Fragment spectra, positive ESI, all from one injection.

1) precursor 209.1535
85.1017:100[C6H13+ (C7H8O2 lost)] 113.0963:70[C7H13O+ (C6H8O lost)] 209.1534:58[C13H21O2+ (precursor)] 57.0707:36[C4H9+ (C9H12O2 lost)] 95.0859:35[C7H11+ (C6H10O2 lost)] 81.0704:30[C6H9+ (C7H12O2 lost)] 79.0548:24[C6H7+ (C7H14O2 lost)] 81.0340:23[C5H5O+ (C8H16O lost)] 107.0858:22[C8H11+ (C5H10O2 lost)] 149.1324:19[C11H17+ (C2H4O2 lost)] 121.1013:18 191.1430:18[C13H19O+ (H2O lost)] 93.0703:18[C7H9+ (C6H12O2 lost)] 80.9484:18
Assignment: Composition C13H21O2+; not identified further. Estimated probability 0.99. tR 9.5 min.

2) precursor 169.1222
109.1014:100[C8H13+ (C2H4O2 lost)] 81.0704:70[C6H9+ (C4H8O2 lost)] 69.0706:47[C5H9+ (C5H8O2 lost)] 133.1012:41[C10H13+ (2 H2O lost)] 95.0860:36[C7H11+ (C3H6O2 lost)] 123.1169:34[C9H15+ (CH2O2 lost)] 67.0549:33[C5H7+ (C5H10O2 lost)] 107.0858:30[C8H11+ (C2H6O2 lost)] 71.0498:21[C4H7O+ (C6H10O lost)] 85.0289:21[C4H5O2+ (C6H12 lost)] 169.1220:20[C10H17O2+ (precursor)] 105.0702:20[C8H9+ (C2H8O2 lost)] 85.0653:18[C5H9O+ (C5H8O lost)] 99.0808:18[C6H11O+ (C4H6O lost)]
Assignment: Composition C10H17O2+; not identified further. Estimated probability 1.00. tR 9.5 min.

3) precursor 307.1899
177.1273:100[C12H17O+ (C6H10O3 lost)] 155.0103:39 107.0495:39[C7H7O+] 289.1794:38 307.1888:29[C18H27O4+ (precursor)] 261.1848:28[C17H25O2+ (CH2O2 lost)] 271.1691:23[C18H23O2+ (2 H2O lost)] 95.0860:21[C7H11+] 121.0285:19[C7H5O2+ (C11H22O2 lost)] 98.9845:17 81.0704:16[C6H9+] 109.0650:15[C7H9O+ (C11H18O3 lost)] 71.0498:15[C4H7O+] 121.1013:14
Assignment: Composition C18H27O4+; not identified further. Estimated probability 1.00. tR 9.7 min.

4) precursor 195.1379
81.0704:100[C6H9+ (C6H10O2 lost)] 195.1378:69[C12H19O2+ (precursor)] 93.0703:60[C7H9+ (C5H10O2 lost)] 135.1168:57[C10H15+ (C2H4O2 lost)] 95.0859:51[C7H11+ (C5H8O2 lost)] 149.1324:51[C11H17+ (CH2O2 lost)] 67.0549:47[C5H7+ (C7H12O2 lost)] 177.1273:37[C12H17O+ (H2O lost)] 159.1168:34[C12H15+ (2 H2O lost)] 107.0858:32[C8H11+ (C4H8O2 lost)] 133.1012:25[C10H13+ (C2H6O2 lost)] 81.0340:21[C5H5O+ (C7H14O lost)] 79.0548:21[C6H7+ (C6H12O2 lost)] 121.1013:20
Assignment: Composition C12H19O2+; not identified further. Estimated probability 1.00. tR 9.8 min.

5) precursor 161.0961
161.0960:100[C11H13O+ (precursor)] 133.0648:22[C9H9O+ (C2H4 lost)] 91.0546:21[C7H7+ (C4H6O lost)] 117.0700:20[C9H9+ (C2H4O lost)] 119.0857:17[C9H11+ (C2H2O lost)] 133.1012:17[C10H13+ (CO lost)] 105.0701:15[C8H9+ (C3H4O lost)] 143.0855:12[C11H11+ (H2O lost)] 79.0548:3[C6H7+ (C5H6O lost)] 105.0338:3[C7H5O+ (C4H8 lost)] 93.0703:3[C7H9+ (C4H4O lost)] 67.0549:3[C5H7+ (C6H6O lost)] 128.0622:2 55.0187:2[C3H3O+ (C8H10 lost)]
Assignment: Composition C11H13O+; not identified further. Estimated probability 1.00. tR 9.8 min.

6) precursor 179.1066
179.1065:100[C11H15O2+ (precursor)] 161.0960:97[C11H13O+ (H2O lost)] 119.0857:71[C9H11+ (C2H4O2 lost)] 133.1012:56[C10H13+ (CH2O2 lost)] 59.0499:39[C3H7O+ (C8H8O lost)] 91.0547:26[C7H7+ (C4H8O2 lost)] 95.0496:20[C6H7O+ (C5H8O lost)] 161.1323:19 95.0860:19[C7H11+ (C4H4O2 lost)] 105.0702:18[C8H9+ (C3H6O2 lost)] 143.0855:16[C11H11+ (2 H2O lost)] 151.1116:15[C10H15O+ (CO lost)] 121.0650:15[C8H9O+ (C3H6O lost)] 67.0549:12[C5H7+ (C6H8O2 lost)]
Assignment: Ion C11H15O2+, likely [M+H]+ of C11H14O2; structure open. Estimated probability 0.71. tR 9.8 min.

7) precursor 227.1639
81.0704:100[C6H9+ (C7H14O3 lost)] 95.0859:97[C7H11+ (C6H12O3 lost)] 107.0858:50[C8H11+ (C5H12O3 lost)] 121.1013:45 67.0549:42[C5H7+ (C8H16O3 lost)] 210.1852:40 83.0861:40[C6H11+ (C7H12O3 lost)] 209.1534:39[C13H21O2+ (H2O lost)] 163.1480:38[C12H19+ (CH2O2 + H2O lost)] 149.1325:35[C11H17+ (C2H6O3 lost)] 173.1324:32[C13H17+ (3 H2O lost)] 93.0703:31[C7H9+ (C6H14O3 lost)] 69.0706:30[C5H9+ (C8H14O3 lost)] 135.1168:27[C10H15+ (C3H8O3 lost)]
Assignment: Composition C13H23O3+; not identified further. Estimated probability 1.00. tR 9.9 min.

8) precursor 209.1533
81.0704:100[C6H9+ (C7H12O2 lost)] 95.0859:97[C7H11+ (C6H10O2 lost)] 209.1534:49[C13H21O2+ (precursor)] 107.0858:40[C8H11+ (C5H10O2 lost)] 67.0549:39[C5H7+ (C8H14O2 lost)] 93.0703:37[C7H9+ (C6H12O2 lost)] 173.1324:34[C13H17+ (2 H2O lost)] 131.0856:29[C10H11+ (C3H10O2 lost)] 149.1324:26[C11H17+ (C2H4O2 lost)] 121.1013:22 109.1014:21[C8H13+ (C5H8O2 lost)] 79.0548:20[C6H7+ (C7H14O2 lost)] 191.1429:17[C13H19O+ (H2O lost)] 147.1167:16[C11H15+ (C2H6O2 lost)]
Assignment: Composition C13H21O2+; not identified further. Estimated probability 1.00. tR 10.0 min.

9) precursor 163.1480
163.1480:100[C12H19+ (precursor)] 121.1013:35 81.0704:34[C6H9+ (C6H10 lost)] 107.0858:32[C8H11+ (C4H8 lost)] 95.0860:29[C7H11+ (C5H8 lost)] 93.0703:20[C7H9+ (C5H10 lost)] 121.0650:14 135.1168:13[C10H15+ (C2H4 lost)] 79.0548:11[C6H7+ (C6H12 lost)] 67.0550:10[C5H7+ (C7H12 lost)] 145.1011:7 135.0805:6 69.0706:5[C5H9+ (C7H10 lost)] 83.0860:5[C6H11+ (C6H8 lost)]
Assignment: Composition C12H19+; not identified further. Estimated probability 1.00. tR 10.1 min.

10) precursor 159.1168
159.1168:100[C12H15+ (precursor)] 131.0856:30[C10H11+ (C2H4 lost)] 117.0702:24[C9H9+ (C3H6 lost)] 91.0547:5[C7H7+ (C5H8 lost)] 105.0703:4[C8H9+ (C4H6 lost)] 98.9846:3 114.0665:3 81.0704:2[C6H9+ (C6H6 lost)] 119.0859:2[C9H11+ (C3H4 lost)] 67.0549:2[C5H7+ (C7H8 lost)] 144.0933:1 79.0549:1 157.1013:1
Assignment: Composition C12H15+; not identified further. Estimated probability 1.00. tR 10.1 min.

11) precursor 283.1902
149.0961:100[C10H13O+ (C6H14O3 lost)] 265.1798:51[C16H25O3+ (H2O lost)] 121.0650:38[C8H9O+ (C8H18O3 lost)] 71.0498:9[C4H7O+] 265.1946:8 125.0962:6[C8H13O+ (C8H14O3 lost)] 81.0704:5[C6H9+] 59.0499:5[C3H7O+] 121.1014:5 95.0860:5[C7H11+ (C9H16O4 lost)] 93.0704:5[C7H9+ (C9H18O4 lost)] 67.0549:4 247.1694:4 97.1017:3
Assignment: Ion C16H27O4+, likely [M+H]+ of C16H26O4; structure open. Estimated probability 0.91. tR 10.1 min.

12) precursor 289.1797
289.1799:100[C18H25O3+ (precursor)] 147.0804:94[C10H11O+ (C8H14O2 lost)] 159.1169:90[C12H15+ (C6H10O3 lost)] 145.1011:89[C11H13+ (C7H12O3 lost)] 271.1690:84[C18H23O2+ (H2O lost)] 57.0707:77[C4H9+] 87.0446:76[C4H7O2+] 271.2054:75 229.1950:70 131.0856:67[C10H11+ (C8H14O3 lost)] 95.0859:65[C7H11+ (C11H14O3 lost)] 117.0701:62[C9H9+ (C9H16O3 lost)] 115.0392:59[C5H7O3+ (C13H18 lost)] 187.1116:59[C13H15O+ (C5H10O2 lost)]
Assignment: Composition C18H25O3+; not identified further. Estimated probability 0.99. tR 10.2 min.

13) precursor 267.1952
249.1847:100[C16H25O2+ (H2O lost)] 267.1952:44[C16H27O3+ (precursor)] 95.0860:38[C7H11+ (C9H16O3 lost)] 81.0704:35[C6H9+ (C10H18O3 lost)] 121.1013:28 93.0703:27[C7H9+ (C9H18O3 lost)] 107.0858:23[C8H11+ (C8H16O3 lost)] 67.0549:23[C5H7+] 133.1012:23[C10H13+ (C6H14O3 lost)] 147.1167:22[C11H15+ (C5H12O3 lost)] 95.0496:21[C6H7O+ (C10H20O2 lost)] 171.1167:20[C13H15+ (C3H12O3 lost)] 109.1015:20[C8H13+ (C8H14O3 lost)] 69.0705:20[C5H9+ (C11H18O3 lost)]
Assignment: Composition C16H27O3+; not identified further. Estimated probability 1.00. tR 10.3 min.

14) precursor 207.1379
207.1378:100[C13H19O2+ (precursor)] 147.1167:88[C11H15+ (C2H4O2 lost)] 189.1273:52[C13H17O+ (H2O lost)] 171.1167:38[C13H15+ (2 H2O lost)] 161.1324:31[C12H17+ (CH2O2 lost)] 93.0704:29[C7H9+ (C6H10O2 lost)] 81.0704:22[C6H9+ (C7H10O2 lost)] 145.1011:21[C11H13+ (C2H6O2 lost)] 163.1116:20[C11H15O+ (C2H4O lost)] 79.0548:18[C6H7+ (C7H12O2 lost)] 91.0547:17[C7H7+ (C6H12O2 lost)] 119.0858:16[C9H11+ (C4H8O2 lost)] 83.0861:15[C6H11+ (C7H8O2 lost)] 105.0702:15[C8H9+ (C5H10O2 lost)]
Assignment: Composition C13H19O2+; not identified further. Estimated probability 1.00. tR 10.4 min.

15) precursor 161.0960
161.0960:100[C11H13O+ (precursor)] 133.0648:23[C9H9O+ (C2H4 lost)] 119.0858:17[C9H11+ (C2H2O lost)] 91.0547:16[C7H7+ (C4H6O lost)] 117.0701:16[C9H9+ (C2H4O lost)] 133.1012:13[C10H13+ (CO lost)] 105.0703:12[C8H9+ (C3H4O lost)] 143.0855:7[C11H11+ (H2O lost)] 79.0548:3[C6H7+ (C5H6O lost)] 67.0549:3[C5H7+ (C6H6O lost)] 81.0705:2[C6H9+ (C5H4O lost)] 93.0704:2[C7H9+ (C4H4O lost)] 95.0860:1[C7H11+ (C4H2O lost)] 105.0339:1[C7H5O+ (C4H8 lost)]
Assignment: Composition C11H13O+; not identified further. Estimated probability 1.00. tR 10.4 min.

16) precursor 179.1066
161.0960:100[C11H13O+ (H2O lost)] 119.0858:88[C9H11+ (C2H4O2 lost)] 179.1066:85[C11H15O2+ (precursor)] 59.0499:56[C3H7O+ (C8H8O lost)] 133.1012:34[C10H13+ (CH2O2 lost)] 121.0650:21[C8H9O+ (C3H6O lost)] 91.0547:19[C7H7+ (C4H8O2 lost)] 95.0496:17[C6H7O+ (C5H8O lost)] 95.0860:16[C7H11+ (C4H4O2 lost)] 161.1324:14 105.0703:14[C8H9+ (C3H6O2 lost)] 81.0704:14[C6H9+ (C5H6O2 lost)] 109.1015:11[C8H13+ (C3H2O2 lost)] 67.0549:8[C5H7+ (C6H8O2 lost)]
Assignment: Composition C11H15O2+; not identified further. Estimated probability 1.00. tR 10.4 min.

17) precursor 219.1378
219.1377:100[C14H19O2+ (precursor)] 201.1272:52[C14H17O+ (H2O lost)] 173.1324:33[C13H17+ (CH2O2 lost)] 159.1168:33[C12H15+ (C2H4O2 lost)] 183.1168:32[C14H15+ (2 H2O lost)] 91.0547:22[C7H7+ (C7H12O2 lost)] 135.0804:20[C9H11O+ (C5H8O lost)] 117.0701:19[C9H9+ (C5H10O2 lost)] 157.1012:18[C12H13+ (C2H6O2 lost)] 131.0855:18[C10H11+ (C4H8O2 lost)] 141.0698:12[C11H9+ (C3H10O2 lost)] 119.0857:10[C9H11+ (C5H8O2 lost)] 105.0702:9[C8H9+ (C6H10O2 lost)] 145.1011:9[C11H13+ (C3H6O2 lost)]
Assignment: Composition C14H19O2+; not identified further. Estimated probability 1.00. tR 10.5 min.

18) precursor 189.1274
189.1272:100[C13H17O+ (precursor)] 91.0547:80[C7H7+ (C6H10O lost)] 171.1167:45[C13H15+ (H2O lost)] 129.0699:22[C10H9+ (C3H8O lost)] 161.1324:11[C12H17+ (CO lost)] 143.0855:10[C11H11+ (C2H6O lost)] 105.0702:9[C8H9+ (C5H8O lost)] 145.1011:8[C11H13+ (C2H4O lost)] 107.0494:7[C7H7O+ (C6H10 lost)] 147.1168:6[C11H15+ (C2H2O lost)] 133.1012:6[C10H13+ (C3H4O lost)] 67.0550:6[C5H7+ (C8H10O lost)] 97.0652:5[C6H9O+ (C7H8 lost)] 147.0804:5[C10H11O+ (C3H6 lost)]
Assignment: Composition C13H17O+; not identified further. Estimated probability 1.00. tR 10.6 min.

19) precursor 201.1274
201.1274:100[C14H17O+ (precursor)] 183.1169:26[C14H15+ (H2O lost)] 157.1012:20[C12H13+ (C2H4O lost)] 117.0702:19[C9H9+ (C5H8O lost)] 131.0856:8[C10H11+ (C4H6O lost)] 173.1325:8[C13H17+ (CO lost)] 141.0698:7[C11H9+ (C3H8O lost)] 155.0855:4[C12H11+ (C2H6O lost)] 83.0497:4[C5H7O+ (C9H10 lost)] 145.1012:3[C11H13+ (C3H4O lost)] 145.0648:3[C10H9O+ (C4H8 lost)] 159.1169:3[C12H15+ (C2H2O lost)] 91.0548:2[C7H7+ (C7H10O lost)] 129.0701:2[C10H9+ (C4H8O lost)]
Assignment: Composition C14H17O+; not identified further. Estimated probability 1.00. tR 10.8 min.

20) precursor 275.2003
275.2000:100[C18H27O2+ (precursor)] 215.1791:39[C16H23+ (C2H4O2 lost)] 257.1895:28 145.1011:27[C11H13+ (C7H14O2 lost)] 147.0803:27[C10H11O+ (C8H16O lost)] 131.0855:20[C10H11+ (C8H16O2 lost)] 113.0963:16[C7H13O+ (C11H14O lost)] 187.1116:16[C13H15O+ (C5H12O lost)] 85.1017:13[C6H13+ (C12H14O2 lost)] 173.0960:13[C12H13O+ (C6H14O lost)] 169.1010:12 239.1791:11[C18H23+ (2 H2O lost)] 191.1064:11[C12H15O2+ (C6H12 lost)] 205.1221:10[C13H17O2+ (C5H10 lost)]
Assignment: Composition C18H27O2+; not identified further. Estimated probability 0.99. tR 10.9 min.

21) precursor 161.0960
161.0960:100[C11H13O+ (precursor)] 117.0701:45[C9H9+ (C2H4O lost)] 91.0547:33[C7H7+ (C4H6O lost)] 143.0855:13[C11H11+ (H2O lost)] 133.1012:13[C10H13+ (CO lost)] 105.0702:9[C8H9+ (C3H4O lost)] 119.0857:7[C9H11+ (C2H2O lost)] 133.0648:7[C9H9O+ (C2H4 lost)] 105.0338:2[C7H5O+ (C4H8 lost)] 128.0621:2 79.0548:2[C6H7+ (C5H6O lost)] 131.0855:2
Assignment: Composition C11H13O+; not identified further. Estimated probability 1.00. tR 10.9 min.

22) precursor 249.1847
107.0858:100[C8H11+ (C8H14O2 lost)] 93.0703:79[C7H9+ (C9H16O2 lost)] 121.1013:62 193.1586:58[C13H21O+ (C3H4O lost)] 95.0859:49[C7H11+ (C9H14O2 lost)] 249.1846:48[C16H25O2+ (precursor)] 79.0548:32[C6H7+ (C10H18O2 lost)] 81.0704:30[C6H9+ (C10H16O2 lost)] 119.0857:28[C9H11+ (C7H14O2 lost)] 133.1012:24[C10H13+ (C6H12O2 lost)] 135.1168:21[C10H15+ (C6H10O2 lost)] 109.0650:21[C7H9O+ (C9H16O lost)] 67.0550:20[C5H7+ (C11H18O2 lost)] 147.1167:17[C11H15+ (C5H10O2 lost)]
Assignment: Composition C16H25O2+; not identified further. Estimated probability 1.00. tR 10.9 min.

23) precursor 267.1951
193.1586:100[C13H21O+ (C3H6O2 lost)] 107.0858:34[C8H11+ (C8H16O3 lost)] 93.0703:26[C7H9+ (C9H18O3 lost)] 95.0859:20[C7H11+ (C9H16O3 lost)] 121.1013:19 249.1846:19[C16H25O2+ (H2O lost)] 119.0857:14[C9H11+ (C7H16O3 lost)] 81.0704:12[C6H9+ (C10H18O3 lost)] 175.1481:11[C13H19+ (C3H8O3 lost)] 133.1012:11[C10H13+ (C6H14O3 lost)] 57.0343:10[C3H5O+] 79.0548:9[C6H7+ (C10H20O3 lost)] 135.1168:8[C10H15+ (C6H12O3 lost)] 109.1014:8[C8H13+ (C8H14O3 lost)]
Assignment: Composition C16H27O3+; not identified further. Estimated probability 0.99. tR 10.9 min.

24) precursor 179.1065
119.0856:100[C9H11+ (C2H4O2 lost)] 179.1065:97[C11H15O2+ (precursor)] 161.0959:89[C11H13O+ (H2O lost)] 133.1011:89[C10H13+ (CH2O2 lost)] 91.0546:43[C7H7+ (C4H8O2 lost)] 95.0495:35[C6H7O+ (C5H8O lost)] 105.0701:29[C8H9+ (C3H6O2 lost)] 59.0499:22[C3H7O+ (C8H8O lost)] 143.0854:21[C11H11+ (2 H2O lost)] 79.0548:20[C6H7+ (C5H8O2 lost)] 97.0651:20[C6H9O+ (C5H6O lost)] 117.0700:19[C9H9+ (C2H6O2 lost)] 67.0549:18[C5H7+ (C6H8O2 lost)] 83.0496:17[C5H7O+ (C6H8O lost)]
Assignment: Ion C11H15O2+, likely [M+H]+ of C11H14O2; structure open. Estimated probability 0.74. tR 10.9 min.
Ranked candidates: 0.19 Loliolide, CC1(C)CC(O)CC2(C)OC(=O)C=C12 as [M+H-H2O]+; 0.04 4a,7-dimethyl-6,8a-dihydro-5H-chromen-2-one, CC1=CC2OC(=O)C=CC2(C)CC1 as [M+H]+; 0.77 not listed

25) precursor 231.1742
231.1743:100[C16H23O+ (precursor)] 161.0961:67[C11H13O+ (C5H10 lost)] 145.1012:36[C11H13+ (C5H10O lost)] 133.1012:34[C10H13+ (C6H10O lost)] 213.1638:32[C16H21+ (H2O lost)] 119.0858:23[C9H11+ (C7H12O lost)] 171.1168:23[C13H15+ (C3H8O lost)] 189.1274:22[C13H17O+ (C3H6 lost)] 157.1012:20[C12H13+ (C4H10O lost)] 117.0702:13[C9H9+ (C7H14O lost)] 131.0856:12[C10H11+ (C6H12O lost)] 159.1168:12[C12H15+ (C4H8O lost)] 129.0700:11[C10H9+ (C6H14O lost)] 143.0856:10[C11H11+ (C5H12O lost)]
Assignment: Composition C16H23O+; not identified further. Estimated probability 1.00. tR 11.0 min.

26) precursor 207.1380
93.0703:100[C7H9+ (C6H10O2 lost)] 147.1167:61[C11H15+ (C2H4O2 lost)] 171.1167:26[C13H15+ (2 H2O lost)] 207.1378:25[C13H19O2+ (precursor)] 79.0548:24[C6H7+ (C7H12O2 lost)] 189.1273:17[C13H17O+ (H2O lost)] 91.0547:16[C7H7+ (C6H12O2 lost)] 67.0549:15[C5H7+ (C8H12O2 lost)] 105.0702:12[C8H9+ (C5H10O2 lost)] 119.0857:12[C9H11+ (C4H8O2 lost)] 81.0704:11[C6H9+ (C7H10O2 lost)] 161.1324:11[C12H17+ (CH2O2 lost)] 107.0858:11[C8H11+ (C5H8O2 lost)] 145.1011:9[C11H13+ (C2H6O2 lost)]
Assignment: Composition C13H19O2+; not identified further. Estimated probability 1.00. tR 11.1 min.

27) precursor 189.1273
189.1273:100[C13H17O+ (precursor)] 171.1168:32[C13H15+ (H2O lost)] 91.0547:20[C7H7+ (C6H10O lost)] 129.0700:14[C10H9+ (C3H8O lost)] 105.0702:12[C8H9+ (C5H8O lost)] 133.1012:12[C10H13+ (C3H4O lost)] 161.1325:11[C12H17+ (CO lost)] 119.0857:11[C9H11+ (C4H6O lost)] 107.0494:10[C7H7O+ (C6H10 lost)] 147.1168:8[C11H15+ (C2H2O lost)] 71.0498:7[C4H7O+ (C9H10 lost)] 143.0855:7[C11H11+ (C2H6O lost)] 145.1011:6[C11H13+ (C2H4O lost)] 67.0550:5[C5H7+ (C8H10O lost)]
Assignment: Composition C13H17O+; not identified further. Estimated probability 1.00. May be an in-source fragment of scan 26. tR 11.2 min.

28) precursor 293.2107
101.0601:100[C5H9O2+ (C13H20O lost)] 81.0705:62[C6H9+] 293.2108:58[C18H29O3+ (precursor)] 95.0860:56[C7H11+ (C11H18O3 lost)] 275.2006:46[C18H27O2+ (H2O lost)] 121.1014:39 165.1274:36[C11H17O+ (C7H12O2 lost)] 137.0598:33[C8H9O2+ (C10H20O lost)] 163.1116:28[C11H15O+ (C7H14O2 lost)] 93.0704:28[C7H9+] 69.0706:25[C5H9+] 131.0856:24[C10H11+ (C8H18O3 lost)] 247.2055:23[C17H27O+ (CH2O2 lost)] 123.0806:23[C8H11O+ (C10H18O2 lost)]
Assignment: Composition C18H29O3+; not identified further. Estimated probability 1.00. tR 11.2 min.

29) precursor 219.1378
219.1379:100[C14H19O2+ (precursor)] 91.0547:62[C7H7+ (C7H12O2 lost)] 157.1013:52[C12H13+ (C2H6O2 lost)] 201.1274:50[C14H17O+ (H2O lost)] 183.1169:50[C14H15+ (2 H2O lost)] 159.1169:38[C12H15+ (C2H4O2 lost)] 131.0857:35[C10H11+ (C4H8O2 lost)] 117.0701:34[C9H9+ (C5H10O2 lost)] 119.0858:31[C9H11+ (C5H8O2 lost)] 173.1326:29[C13H17+ (CH2O2 lost)] 141.0699:25[C11H9+ (C3H10O2 lost)] 105.0703:22[C8H9+ (C6H10O2 lost)] 67.0550:20[C5H7+ (C9H12O2 lost)] 81.0705:14[C6H9+ (C8H10O2 lost)]
Assignment: Composition C14H19O2+; not identified further. Estimated probability 1.00. tR 11.3 min.

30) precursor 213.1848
97.1016:100[C7H13+ (C6H12O2 lost)] 213.1848:78[C13H25O2+ (precursor)] 83.0861:63[C6H11+ (C7H14O2 lost)] 195.1743:51[C13H23O+ (H2O lost)] 69.0705:46[C5H9+ (C8H16O2 lost)] 111.1172:43[C8H15+ (C5H10O2 lost)] 71.0862:30[C5H11+ (C8H14O2 lost)] 95.0860:27[C7H11+ (C6H14O2 lost)] 57.0707:25[C4H9+ (C9H16O2 lost)] 85.0653:24[C5H9O+ (C8H16O lost)] 81.0704:21[C6H9+ (C7H16O2 lost)] 121.1014:21 55.0550:20[C4H7+ (C9H18O2 lost)] 177.1638:18[C13H21+ (2 H2O lost)]
Assignment: Composition C13H25O2+; not identified further. Estimated probability 1.00. tR 11.3 min.
Ranked candidates: 0.04 13-Hydroxytridecanoic acid, O=C(O)CCCCCCCCCCCCO as [M+H-H2O]+; 0.04 delta-Tridecalactone, CCCCCCCCC1CCCC(=O)O1 as [M+H]+; 0.03 8-hydroxytridecanoic acid, CCCCCC(O)CCCCCCC(=O)O as [M+H-H2O]+; 0.89 not listed

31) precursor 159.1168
159.1168:100[C12H15+ (precursor)] 131.0856:36[C10H11+ (C2H4 lost)] 117.0701:31[C9H9+ (C3H6 lost)] 114.0664:6 91.0547:5[C7H7+ (C5H8 lost)] 119.0856:4[C9H11+ (C3H4 lost)] 113.0599:3 105.0702:3[C8H9+ (C4H6 lost)] 81.0705:2[C6H9+ (C6H6 lost)] 95.0859:1[C7H11+ (C5H4 lost)] 67.0548:1 144.0934:1 79.0548:1
Assignment: Composition C12H15+; not identified further. Estimated probability 1.00. tR 11.4 min.

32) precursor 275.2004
275.2002:100[C18H27O2+ (precursor)] 91.0547:21[C7H7+ (C11H20O2 lost)] 257.1897:21[C18H25O+ (H2O lost)] 173.1324:18[C13H17+ (C5H10O2 lost)] 147.1167:18[C11H15+ (C7H12O2 lost)] 119.0857:17[C9H11+ (C9H16O2 lost)] 133.1012:16[C10H13+ (C8H14O2 lost)] 105.0702:16[C8H9+ (C10H18O2 lost)] 215.1793:14[C16H23+ (C2H4O2 lost)] 239.1792:14[C18H23+ (2 H2O lost)] 201.1273:14[C14H17O+ (C4H10O lost)] 131.0856:14[C10H11+ (C8H16O2 lost)] 183.1168:14 161.1324:13[C12H17+ (C6H10O2 lost)]
Assignment: Composition C18H27O2+; not identified further. Estimated probability 1.00. tR 11.5 min.

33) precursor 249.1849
249.1847:100[C16H25O2+ (precursor)] 193.1223:52[C12H17O2+ (C4H8 lost)] 161.0960:31[C11H13O+ (C5H12O lost)] 121.1014:27 107.0859:12[C8H11+ (C8H14O2 lost)] 93.0703:10[C7H9+ (C9H16O2 lost)] 135.1169:10[C10H15+ (C6H10O2 lost)] 119.0858:8[C9H11+ (C7H14O2 lost)] 57.0707:7[C4H9+ (C12H16O2 lost)] 133.1012:7[C10H13+ (C6H12O2 lost)] 95.0860:6[C7H11+ (C9H14O2 lost)] 81.0704:6[C6H9+ (C10H16O2 lost)] 137.0961:6[C9H13O+ (C7H12O lost)] 147.1167:6[C11H15+ (C5H10O2 lost)]
Assignment: Ion C16H25O2+, likely [M+H]+ of C16H24O2; structure open. Estimated probability 0.81. tR 11.5 min.

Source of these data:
Source given for the study: Bathymodiolus antarcticus|1684310
Acquired on: Q Exactive
Preparation in this study: Gill filament tissue extracts analysed by UPLC-MS/MS on a Q Exactive.
Study design: Spatial metabolomics of deep-sea mussel gill tissue hosting intracellular symbiotic bacteria. The UPLC-MS/MS assay profiles gill filament extracts from several Bathymodiolus and related mussel species, alongside blanks.
This injection: material: gill filament
Dataset: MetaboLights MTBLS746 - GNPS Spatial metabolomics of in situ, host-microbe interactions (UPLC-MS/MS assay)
Tags: GNPS Metabolomics MetaboLights
